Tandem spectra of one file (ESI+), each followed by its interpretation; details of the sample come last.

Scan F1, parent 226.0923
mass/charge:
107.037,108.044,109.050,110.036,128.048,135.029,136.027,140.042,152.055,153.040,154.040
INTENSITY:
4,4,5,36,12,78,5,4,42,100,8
Assigned ions: 153.040 C5H5N4O2+, 135.029 C5H3N4O+. [M+H]+ of Acyclovir (C8H11N5O3); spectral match. Nc1nc(=O)c2ncn(COCCO)c2[nH]1 No standard was run, so an isomer is possible. Belongs to Organoheterocyclic compounds > Imidazopyrimidines. RT = 38 s

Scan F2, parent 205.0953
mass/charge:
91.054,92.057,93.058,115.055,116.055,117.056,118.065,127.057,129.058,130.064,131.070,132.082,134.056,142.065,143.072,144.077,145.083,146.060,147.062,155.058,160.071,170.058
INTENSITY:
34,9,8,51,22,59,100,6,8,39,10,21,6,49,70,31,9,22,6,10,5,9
[M+H]+, C11H12N2O2, c1ccc2c(CC(N)C(=O)O)c[nH]c2c1, Tryptophan [level 2]. (Indoles and derivatives). RT = 151 s

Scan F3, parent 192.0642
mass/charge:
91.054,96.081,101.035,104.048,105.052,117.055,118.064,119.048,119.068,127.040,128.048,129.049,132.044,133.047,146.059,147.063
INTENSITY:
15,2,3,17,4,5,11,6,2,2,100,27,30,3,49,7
Fragment formulas: 146.059 C9H8NO+, 128.048 C9H6N+. C10H9NO3, seen as [M+H]+. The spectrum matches (2-oxo-2,3-dihydro-1H-indol-3-yl)acetic acid, O=C(O)CC1C(=O)Nc2ccccc21 (MSI level 2). Could also be 2-oxo-1,2,3,4-tetrahydroquinoline-4-carboxylic acid (O=C1CC(C(=O)O)c2ccccc2N1). (Organoheterocyclic compounds > Indoles and derivatives). RT = 196 s

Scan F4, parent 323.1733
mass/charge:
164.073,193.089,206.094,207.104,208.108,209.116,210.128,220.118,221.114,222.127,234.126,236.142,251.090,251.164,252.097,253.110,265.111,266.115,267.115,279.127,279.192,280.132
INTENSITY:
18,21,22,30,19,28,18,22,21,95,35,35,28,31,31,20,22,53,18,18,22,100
Assigned ions: 280.132 C18H18NO2+, 266.115 C17H16NO2+, 236.142 C17H18N+, 234.126 C17H16N+, 222.127 C16H16N+, 206.094 C15H12N+. Ion C20H23N2O2+, likely [M+H]+ of C20H22N2O2; structure open. Likely class: Eburnan-type alkaloids. RT = 218 s.
Ranked candidates for C20H22N2O2 [M+H]+: 0.50 Apovincaminic acid, CCC12C=C(C(=O)O)n3c4c(c5ccccc53)CCN(CCC1)C42; 0.04 CCC12CC3C(=O)OC1CCN1CCc4c(n3c3ccccc43)C12; 0.46 not listed

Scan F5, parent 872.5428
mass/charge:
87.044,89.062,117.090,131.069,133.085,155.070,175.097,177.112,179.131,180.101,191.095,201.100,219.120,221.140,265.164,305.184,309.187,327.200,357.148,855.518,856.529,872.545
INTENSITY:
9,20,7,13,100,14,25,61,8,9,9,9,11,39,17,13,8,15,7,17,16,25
Composition C38H82NO20+; not identified further. Likely class: Organooxygen compounds. RT = 234 s

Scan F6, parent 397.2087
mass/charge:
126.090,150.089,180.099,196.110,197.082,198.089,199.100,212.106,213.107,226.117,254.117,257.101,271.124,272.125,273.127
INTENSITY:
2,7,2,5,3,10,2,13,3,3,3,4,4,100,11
Composition C23H29N2O4+; not identified further. RT = 238 s

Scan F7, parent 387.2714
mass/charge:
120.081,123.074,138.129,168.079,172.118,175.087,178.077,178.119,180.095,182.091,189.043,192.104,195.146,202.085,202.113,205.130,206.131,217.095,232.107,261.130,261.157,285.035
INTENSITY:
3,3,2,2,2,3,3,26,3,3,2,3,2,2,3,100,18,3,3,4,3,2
Composition C20H36N4NaO2+; not identified further. RT = 241 s

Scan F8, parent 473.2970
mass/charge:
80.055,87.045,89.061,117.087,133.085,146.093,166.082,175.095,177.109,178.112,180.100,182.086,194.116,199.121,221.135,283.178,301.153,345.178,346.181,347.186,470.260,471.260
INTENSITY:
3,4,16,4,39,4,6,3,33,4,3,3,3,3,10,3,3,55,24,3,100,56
Unassigned. RT = 256 s

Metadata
Listed for the study as a whole: Homo sapiens, Bacteria
Mass spectrometer: Orbitrap Fusion
Preparation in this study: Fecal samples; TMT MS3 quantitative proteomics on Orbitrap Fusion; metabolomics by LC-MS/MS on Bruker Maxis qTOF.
Data set: UC Severity Multiomics MSV000082094
Repository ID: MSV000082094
